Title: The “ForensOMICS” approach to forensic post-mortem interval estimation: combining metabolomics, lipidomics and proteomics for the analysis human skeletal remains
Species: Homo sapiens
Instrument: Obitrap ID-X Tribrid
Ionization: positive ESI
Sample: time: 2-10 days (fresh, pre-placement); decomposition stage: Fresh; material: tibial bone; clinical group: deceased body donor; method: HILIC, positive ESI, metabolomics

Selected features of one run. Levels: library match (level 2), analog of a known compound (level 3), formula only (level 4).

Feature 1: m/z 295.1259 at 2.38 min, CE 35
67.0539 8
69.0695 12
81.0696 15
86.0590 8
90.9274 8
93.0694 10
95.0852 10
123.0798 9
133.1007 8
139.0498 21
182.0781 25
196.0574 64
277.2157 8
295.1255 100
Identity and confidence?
The ion is C12H20N2NaO5+. Another ion of the same compound would help confirm this.
Peak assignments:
67.0539 = C5H7+
69.0695 = C5H9+
81.0696 = C6H9+
86.0590 = C4H8NO+
93.0694 = C7H9+
95.0852 = C7H11+
123.0798 = C8H11O+
133.1007 = C10H13+
139.0498 = C6H7N2O2+
182.0781 = C7H13NNaO3+
196.0574 = C7H11NNaO4+ loss of C5H9NO
295.1255 = C12H20N2NaO5+ precursor

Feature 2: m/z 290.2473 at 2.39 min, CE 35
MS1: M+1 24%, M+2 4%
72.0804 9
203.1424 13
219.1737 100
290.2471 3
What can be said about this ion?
The ion is C19H32NO+. Likely class: Benzene and substituted derivatives.
Peak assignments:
72.0804 = C4H10N+
203.1424 = C14H19O+ loss of C5H13N
219.1737 = C15H23O+ loss of C4H9N
290.2471 = C19H32NO+ precursor

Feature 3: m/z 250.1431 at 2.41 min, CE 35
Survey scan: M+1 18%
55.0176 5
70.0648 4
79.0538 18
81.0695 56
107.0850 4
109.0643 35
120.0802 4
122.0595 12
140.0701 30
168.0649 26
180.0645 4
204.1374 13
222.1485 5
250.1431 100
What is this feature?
The ion is C14H20NO3+. Likely class: Carboxylic acids and derivatives.
Peak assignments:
55.0176 = C3H3O+
70.0648 = C4H8N+
79.0538 = C6H7+
81.0695 = C6H9+
107.0850 = C8H11+
109.0643 = C7H9O+
120.0802 = C8H10N+
122.0595 = C7H8NO+
140.0701 = C7H10NO2+
168.0649 = C8H10NO3+ loss of C6H10
180.0645 = C9H10NO3+ loss of C5H10
204.1374 = C13H18NO+ loss of CH2O2
222.1485 = C13H20NO2+ loss of CO
250.1431 = C14H20NO3+ precursor

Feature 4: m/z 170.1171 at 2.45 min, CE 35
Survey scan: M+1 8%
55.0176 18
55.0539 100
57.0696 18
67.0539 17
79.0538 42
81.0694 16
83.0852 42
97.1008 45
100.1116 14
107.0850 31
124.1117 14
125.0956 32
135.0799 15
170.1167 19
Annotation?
The ion is C9H16NO2+.
Peak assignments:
55.0176 = C3H3O+
55.0539 = C4H7+
57.0696 = C4H9+
67.0539 = C5H7+
79.0538 = C6H7+ loss of C3H9NO2
81.0694 = C6H9+ loss of C3H7NO2
83.0852 = C6H11+ loss of C3H5NO2
97.1008 = C7H13+ loss of C2H3NO2
100.1116 = C6H14N+ loss of C3H2O2
107.0850 = C8H11+ loss of CH5NO2
124.1117 = C8H14N+ loss of CH2O2
125.0956 = C8H13O+ loss of CH3NO
135.0799 = C9H11O+ loss of H2O + NH3
170.1167 = C9H16NO2+ precursor

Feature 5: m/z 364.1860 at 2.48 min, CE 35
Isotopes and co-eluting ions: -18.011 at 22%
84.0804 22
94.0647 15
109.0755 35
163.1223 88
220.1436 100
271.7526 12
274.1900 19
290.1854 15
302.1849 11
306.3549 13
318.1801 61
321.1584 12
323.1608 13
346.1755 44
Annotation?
Tentative composition C18H26N3O5+.
Peak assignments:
84.0804 = C5H10N+
94.0647 = C6H8N+
109.0755 = C6H9N2+
163.1223 = C10H15N2+
220.1436 = C12H18N3O+
274.1900 = C16H24N3O+ loss of C2H2O4
290.1854 = C16H24N3O2+ loss of C2H2O3
302.1849 = C17H24N3O2+ loss of CH2O3
318.1801 = C17H24N3O3+ loss of CH2O2
346.1755 = C18H24N3O4+ loss of H2O

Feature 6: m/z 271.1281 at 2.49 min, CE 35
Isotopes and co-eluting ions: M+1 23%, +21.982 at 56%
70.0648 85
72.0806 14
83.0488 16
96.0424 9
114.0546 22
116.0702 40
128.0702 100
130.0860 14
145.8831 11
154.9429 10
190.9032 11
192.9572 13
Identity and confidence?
C12H19N2O5+; most likely C12H18N2O5 as [M+H]+. No structure assigned. Likely class: Carboxylic acids and derivatives.
Peak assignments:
70.0648 = C4H8N+
72.0806 = C4H10N+
83.0488 = C5H7O+
114.0546 = C5H8NO2+
116.0702 = C5H10NO2+
128.0702 = C6H10NO2+
130.0860 = C6H12NO2+
Chance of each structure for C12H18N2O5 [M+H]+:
COC(=O)C1CCCN1C(=O)N1CCCC1C(=O)O, p=0.13
something else, p=0.87

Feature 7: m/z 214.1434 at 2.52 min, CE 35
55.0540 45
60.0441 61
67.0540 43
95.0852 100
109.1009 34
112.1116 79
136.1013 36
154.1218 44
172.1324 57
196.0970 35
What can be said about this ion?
The ion is C11H20NO3+. Likely class: Carboxylic acids and derivatives.
Peak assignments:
55.0540 = C4H7+
60.0441 = C2H6NO+
67.0540 = C5H7+
95.0852 = C7H11+
109.1009 = C8H13+
112.1116 = C7H14N+
154.1218 = C9H16NO+ loss of C2H4O2
172.1324 = C9H18NO2+ loss of C2H2O

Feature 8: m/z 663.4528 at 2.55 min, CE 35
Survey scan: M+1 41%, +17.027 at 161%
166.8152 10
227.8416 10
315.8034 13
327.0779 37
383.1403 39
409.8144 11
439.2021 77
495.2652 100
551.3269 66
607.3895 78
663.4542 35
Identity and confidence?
C42H63O4P, [M+H]+: Tris(2,4-di-tert-butylphenyl)phosphate or an isomer (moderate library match). CC(C)(C)c1ccc(OP(=O)(Oc2ccc(C(C)(C)C)cc2C(C)(C)C)Oc2ccc(C(C)(C)C)cc2C(C)(C)C)c(C(C)(C)C)c1. Compound class: Organic phosphoric acids and derivatives.
Peak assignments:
439.2021 = C26H32O4P+
495.2652 = C30H40O4P+
551.3269 = C34H48O4P+
607.3895 = C38H56O4P+ loss of C4H8
663.4542 = C42H64O4P+ precursor

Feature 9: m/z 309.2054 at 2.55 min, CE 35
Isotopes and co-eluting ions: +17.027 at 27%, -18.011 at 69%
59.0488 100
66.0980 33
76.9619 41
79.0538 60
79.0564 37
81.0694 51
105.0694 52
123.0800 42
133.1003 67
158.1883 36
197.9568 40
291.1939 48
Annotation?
The ion is C18H29O4+.
Peak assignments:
59.0488 = C3H7O+
79.0538 = C6H7+
81.0694 = C6H9+
105.0694 = C8H9+
123.0800 = C8H11O+
133.1003 = C10H13+
291.1939 = C18H27O3+ loss of H2O

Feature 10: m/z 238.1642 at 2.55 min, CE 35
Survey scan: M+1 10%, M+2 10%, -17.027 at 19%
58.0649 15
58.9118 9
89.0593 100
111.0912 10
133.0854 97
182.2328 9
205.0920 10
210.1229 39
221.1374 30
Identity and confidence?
C10H24NO5+; most likely C10H20O5 as [M+NH4]+. No structure assigned. Likely class: Organooxygen compounds.
Peak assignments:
89.0593 = C4H9O2+
133.0854 = C6H13O3+
221.1374 = C10H21O5+ loss of NH3
Chance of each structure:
15-Crown-5, C1COCCOCCOCCOCCO1 as [M+NH4]+, p=0.46
1,2,5,8,11-pentaoxacyclopentadecane, C1CCOOCCOCCOCCOC1 as [M+NH4]+, p=0.11
2-[2-[2-[2-(2-aminoethoxy)ethoxy]ethoxy]ethoxy]ethanol, NCCOCCOCCOCCOCCO as [M+H]+, p=0.07
1,2,5,8,13-pentaoxacyclopentadecane, C1CCOCCOOCCOCCOC1 as [M+NH4]+, p=0.04
C1COCCOCCOCCOCOC1 as [M+NH4]+ (in silico), p=0.03
something else, p=0.29

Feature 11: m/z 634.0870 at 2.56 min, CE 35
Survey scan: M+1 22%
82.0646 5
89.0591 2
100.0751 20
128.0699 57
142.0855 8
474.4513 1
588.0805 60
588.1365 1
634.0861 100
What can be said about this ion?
Formula only (level 4): ion C23H24NO20+; adduct uncertain.
Peak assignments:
82.0646 = C5H8N+
100.0751 = C5H10NO+
128.0699 = C6H10NO2+
142.0855 = C7H12NO2+
588.0805 = C22H22NO18+ loss of CH2O2
634.0861 = C23H24NO20+ precursor

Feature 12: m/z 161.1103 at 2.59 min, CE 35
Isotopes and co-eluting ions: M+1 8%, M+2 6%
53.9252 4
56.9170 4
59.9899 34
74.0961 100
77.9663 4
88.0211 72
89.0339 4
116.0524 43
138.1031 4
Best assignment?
The ion is C7H17N2S+. Likely class: Thioureas.
Peak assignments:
59.9899 = CH2NS+
74.0961 = C4H12N+ loss of C3H5NS
88.0211 = C3H6NS+ loss of C4H11N
116.0524 = C5H10NS+ loss of C2H7N

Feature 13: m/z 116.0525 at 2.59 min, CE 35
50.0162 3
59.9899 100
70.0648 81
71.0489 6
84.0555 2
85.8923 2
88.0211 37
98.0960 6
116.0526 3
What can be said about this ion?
The ion is C5H10NS+. May be an in-source fragment.
Peak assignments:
59.9899 = CH2NS+ loss of C4H8
70.0648 = C4H8N+ loss of CH2S
88.0211 = C3H6NS+ loss of C2H4
116.0526 = C5H10NS+ precursor

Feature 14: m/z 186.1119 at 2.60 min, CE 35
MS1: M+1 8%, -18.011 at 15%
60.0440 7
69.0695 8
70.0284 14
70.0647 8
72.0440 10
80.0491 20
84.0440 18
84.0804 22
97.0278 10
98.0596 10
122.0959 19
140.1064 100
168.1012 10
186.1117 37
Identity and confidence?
The ion is C9H16NO3+. Likely class: Carboxylic acids and derivatives.
Peak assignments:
60.0440 = C2H6NO+
69.0695 = C5H9+
70.0284 = C3H4NO+
70.0647 = C4H8N+
72.0440 = C3H6NO+
80.0491 = C5H6N+
84.0440 = C4H6NO+
84.0804 = C5H10N+
97.0278 = C5H5O2+ loss of C4H11NO
98.0596 = C5H8NO+ loss of C4H8O2
122.0959 = C8H12N+ loss of CH2O2 + H2O
140.1064 = C8H14NO+ loss of CH2O2
168.1012 = C9H14NO2+ loss of H2O
186.1117 = C9H16NO3+ precursor

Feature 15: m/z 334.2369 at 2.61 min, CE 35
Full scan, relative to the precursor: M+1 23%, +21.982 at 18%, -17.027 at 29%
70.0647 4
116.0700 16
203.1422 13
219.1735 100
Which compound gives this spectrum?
C20H32NO3+; most likely C20H31NO3 as [M+H]+. No structure assigned. Likely class: Carboxylic acids and derivatives.
Peak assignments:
70.0647 = C4H8N+
116.0700 = C5H10NO2+
203.1422 = C14H19O+
219.1735 = C15H23O+
Chance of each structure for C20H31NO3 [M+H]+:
CC(C)(C)c1cc(CN2CCCC2C(=O)O)cc(C(C)(C)C)c1O (in silico), p=0.22
something else, p=0.78

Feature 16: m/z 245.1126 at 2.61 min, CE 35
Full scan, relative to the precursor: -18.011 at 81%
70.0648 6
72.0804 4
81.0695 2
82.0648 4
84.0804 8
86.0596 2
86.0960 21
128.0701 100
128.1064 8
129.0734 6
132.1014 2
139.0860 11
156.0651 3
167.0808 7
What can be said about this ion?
C10H17N2O5+; most likely C10H16N2O5 as [M+H]+. No structure assigned. Likely class: Carboxylic acids and derivatives.
Peak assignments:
70.0648 = C4H8N+
82.0648 = C5H8N+
84.0804 = C5H10N+
86.0960 = C5H12N+
128.0701 = C6H10NO2+
128.1064 = C7H14NO+
139.0860 = C7H11N2O+
167.0808 = C8H11N2O2+ loss of C2H6O3

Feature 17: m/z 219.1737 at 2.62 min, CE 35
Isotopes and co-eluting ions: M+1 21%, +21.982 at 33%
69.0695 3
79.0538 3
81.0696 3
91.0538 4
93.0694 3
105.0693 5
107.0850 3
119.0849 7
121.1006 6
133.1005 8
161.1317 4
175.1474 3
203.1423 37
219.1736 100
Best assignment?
The ion is C15H23O+. Likely class: Benzene and substituted derivatives.
Peak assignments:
69.0695 = C5H9+
79.0538 = C6H7+
81.0696 = C6H9+
91.0538 = C7H7+
93.0694 = C7H9+
105.0693 = C8H9+
107.0850 = C8H11+
119.0849 = C9H11+
121.1006 = C9H13+ loss of C6H10O
133.1005 = C10H13+ loss of C5H10O
161.1317 = C12H17+ loss of C3H6O
175.1474 = C13H19+ loss of C2H4O
203.1423 = C14H19O+ loss of CH4
219.1736 = C15H23O+ precursor

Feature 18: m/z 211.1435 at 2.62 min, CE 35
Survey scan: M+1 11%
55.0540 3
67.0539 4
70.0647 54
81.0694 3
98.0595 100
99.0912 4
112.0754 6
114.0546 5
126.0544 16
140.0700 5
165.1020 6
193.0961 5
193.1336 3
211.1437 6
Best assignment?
The ion is C11H19N2O2+. Likely class: Carboxylic acids and derivatives.
Peak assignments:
67.0539 = C5H7+
70.0647 = C4H8N+
98.0595 = C5H8NO+
99.0912 = C5H11N2+
112.0754 = C6H10NO+ loss of C5H9NO
114.0546 = C5H8NO2+ loss of C6H11N
126.0544 = C6H8NO2+ loss of C5H11N
140.0700 = C7H10NO2+ loss of C4H9N
165.1020 = C9H13N2O+ loss of C2H6O
211.1437 = C11H19N2O2+ precursor

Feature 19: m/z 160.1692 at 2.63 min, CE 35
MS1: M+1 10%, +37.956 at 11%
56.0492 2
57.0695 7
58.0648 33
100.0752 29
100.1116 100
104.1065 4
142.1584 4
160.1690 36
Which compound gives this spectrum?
C9H22NO+; most likely C9H21NO as [M+H]+. No structure assigned.
Peak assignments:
57.0695 = C4H9+
58.0648 = C3H8N+
100.1116 = C6H14N+ loss of C3H8O
104.1065 = C5H14NO+ loss of C4H8
142.1584 = C9H20N+ loss of H2O
160.1690 = C9H22NO+ precursor
Chance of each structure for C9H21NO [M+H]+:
4-[butyl(methyl)amino]butan-2-ol, CCCCN(C)CCC(C)O (in silico), p=0.15
something else, p=0.85

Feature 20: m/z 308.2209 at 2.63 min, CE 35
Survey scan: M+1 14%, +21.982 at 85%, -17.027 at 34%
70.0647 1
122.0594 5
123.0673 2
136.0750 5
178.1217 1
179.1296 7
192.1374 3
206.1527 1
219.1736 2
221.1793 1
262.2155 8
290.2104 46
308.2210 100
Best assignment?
C18H30NO3+; most likely C18H29NO3 as [M+H]+. No structure assigned. Likely class: Pyridines and derivatives.
Peak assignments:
122.0594 = C7H8NO+
136.0750 = C8H10NO+
179.1296 = C11H17NO+•
192.1374 = C12H18NO+
219.1736 = C15H23O+ loss of C3H7NO2
262.2155 = C17H28NO+ loss of CH2O2
290.2104 = C18H28NO2+ loss of H2O
308.2210 = C18H30NO3+ precursor

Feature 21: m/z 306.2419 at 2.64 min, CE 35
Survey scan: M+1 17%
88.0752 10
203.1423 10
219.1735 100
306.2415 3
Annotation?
The ion is C19H32NO2+. Likely class: Benzene and substituted derivatives.
Peak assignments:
88.0752 = C4H10NO+
203.1423 = C14H19O+
219.1735 = C15H23O+ loss of C4H9NO
306.2415 = C19H32NO2+ precursor

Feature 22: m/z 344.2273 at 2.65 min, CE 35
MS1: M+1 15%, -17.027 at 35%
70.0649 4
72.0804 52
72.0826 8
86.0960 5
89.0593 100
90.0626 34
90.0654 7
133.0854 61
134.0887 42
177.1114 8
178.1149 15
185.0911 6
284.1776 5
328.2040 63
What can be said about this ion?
The ion is C14H34NO8+. Likely class: Organooxygen compounds.
Peak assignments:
89.0593 = C4H9O2+
133.0854 = C6H13O3+
177.1114 = C8H17O4+

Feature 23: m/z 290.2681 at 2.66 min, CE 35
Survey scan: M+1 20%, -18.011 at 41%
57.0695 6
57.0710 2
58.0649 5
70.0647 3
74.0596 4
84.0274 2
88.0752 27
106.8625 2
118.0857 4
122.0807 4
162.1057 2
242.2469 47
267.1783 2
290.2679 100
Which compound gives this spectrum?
The ion is C16H36NO3+. Likely class: Organonitrogen compounds.
Peak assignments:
57.0695 = C4H9+
58.0649 = C3H8N+
70.0647 = C4H8N+
74.0596 = C3H8NO+
88.0752 = C4H10NO+
118.0857 = C5H12NO2+
122.0807 = C4H12NO3+
242.2469 = C15H32NO+ loss of CH4O2
290.2679 = C16H36NO3+ precursor

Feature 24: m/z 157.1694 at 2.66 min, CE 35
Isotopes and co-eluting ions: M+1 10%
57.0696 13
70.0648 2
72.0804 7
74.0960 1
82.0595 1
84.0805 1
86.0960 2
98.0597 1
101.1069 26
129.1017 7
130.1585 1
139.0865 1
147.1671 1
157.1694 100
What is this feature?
C9H21N2+; most likely C9H20N2 as [M+H]+. No structure assigned.
Peak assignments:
57.0696 = C4H9+
70.0648 = C4H8N+ loss of C5H13N
72.0804 = C4H10N+ loss of C5H11N
74.0960 = C4H12N+ loss of C5H9N
86.0960 = C5H12N+ loss of C4H9N
101.1069 = C5H13N2+ loss of C4H8
130.1585 = C8H20N+ loss of HCN
157.1694 = C9H21N2+ precursor

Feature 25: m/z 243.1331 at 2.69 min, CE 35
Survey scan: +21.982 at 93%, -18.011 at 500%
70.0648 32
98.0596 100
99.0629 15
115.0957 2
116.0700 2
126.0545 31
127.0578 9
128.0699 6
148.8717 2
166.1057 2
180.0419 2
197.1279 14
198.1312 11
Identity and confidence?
C11H19N2O4+; most likely C11H18N2O4 as [M+H]+. No structure assigned. Likely class: Carboxylic acids and derivatives.
Peak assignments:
70.0648 = C4H8N+
98.0596 = C5H8NO+
126.0545 = C6H8NO2+
128.0699 = C6H10NO2+
197.1279 = C10H17N2O2+ loss of CH2O2
Chance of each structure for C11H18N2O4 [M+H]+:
CC(C)C(NC(=O)CN1CCCC1=O)C(=O)O, p=0.08
CC(C)C(NC(=O)C1CCCN1C=O)C(=O)O (in silico), p=0.05
something else, p=0.87

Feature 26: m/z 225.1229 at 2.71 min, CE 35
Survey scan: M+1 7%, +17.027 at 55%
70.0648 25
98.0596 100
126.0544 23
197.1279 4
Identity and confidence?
The ion is C11H17N2O3+.
Peak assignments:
70.0648 = C4H8N+
98.0596 = C5H8NO+
126.0544 = C6H8NO2+ loss of C5H9NO
197.1279 = C10H17N2O2+ loss of CO
Chance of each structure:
O=CC1CCCN1C(=O)C1CCCN1C=O as [M+H]+, p=0.27
CC(C)C(NC(=O)C1CCCN1C=O)C(=O)O as [M+H-H2O]+ (in silico), p=0.04
something else, p=0.69

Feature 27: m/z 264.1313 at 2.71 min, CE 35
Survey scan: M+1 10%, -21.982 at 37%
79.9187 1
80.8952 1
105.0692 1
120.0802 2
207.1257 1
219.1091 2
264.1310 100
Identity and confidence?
The ion is C11H19N3NaO3+. Likely class: Carboxylic acids and derivatives. Another ion of the same compound would help confirm this.
Peak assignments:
105.0692 = C8H9+
120.0802 = C8H10N+
219.1091 = C10H16N2NaO2+ loss of CH3NO
264.1310 = C11H19N3NaO3+ precursor

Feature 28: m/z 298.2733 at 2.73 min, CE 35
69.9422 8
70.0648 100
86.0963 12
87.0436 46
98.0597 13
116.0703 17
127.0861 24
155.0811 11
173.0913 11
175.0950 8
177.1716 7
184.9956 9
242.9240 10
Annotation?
The ion is C18H36NO2+.
Peak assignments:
70.0648 = C4H8N+
86.0963 = C5H12N+
87.0436 = C4H7O2+
98.0597 = C5H8NO+
116.0703 = C5H10NO2+
Chance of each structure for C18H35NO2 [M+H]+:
CCCCCCCCCCCCCN1CCCC1C(=O)O, p=0.11
CCCCCCCCCCCCCOC(=O)C1CCCN1 (in silico), p=0.04
something else, p=0.85

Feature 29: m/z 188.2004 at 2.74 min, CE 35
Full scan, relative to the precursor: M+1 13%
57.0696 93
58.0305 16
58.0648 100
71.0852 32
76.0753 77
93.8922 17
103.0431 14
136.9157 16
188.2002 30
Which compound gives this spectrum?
C11H26NO+; most likely C11H25NO as [M+H]+. No structure assigned. Likely class: Organonitrogen compounds.
Peak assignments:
57.0696 = C4H9+
58.0648 = C3H8N+
71.0852 = C5H11+
76.0753 = C3H10NO+
188.2002 = C11H26NO+ precursor

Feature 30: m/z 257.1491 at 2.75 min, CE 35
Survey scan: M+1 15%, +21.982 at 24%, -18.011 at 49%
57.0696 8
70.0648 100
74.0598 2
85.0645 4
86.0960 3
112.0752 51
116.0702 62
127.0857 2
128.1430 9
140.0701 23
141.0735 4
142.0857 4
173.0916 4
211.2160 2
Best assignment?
C12H21N2O4+; most likely C12H20N2O4 as [M+H]+. No structure assigned. Likely class: Carboxylic acids and derivatives.
Peak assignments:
57.0696 = C4H9+
70.0648 = C4H8N+
85.0645 = C5H9O+
112.0752 = C6H10NO+
116.0702 = C5H10NO2+
128.1430 = C8H18N+
140.0701 = C7H10NO2+
142.0857 = C7H12NO2+
173.0916 = C7H13N2O3+ loss of C5H8O
Chance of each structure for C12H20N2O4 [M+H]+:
CC(C)CC(=O)NCC(=O)N1CCCC1C(=O)O (in silico), p=0.07
CCCCC(=O)NCC(=O)N1CCCC1C(=O)O (in silico), p=0.03
something else, p=0.90
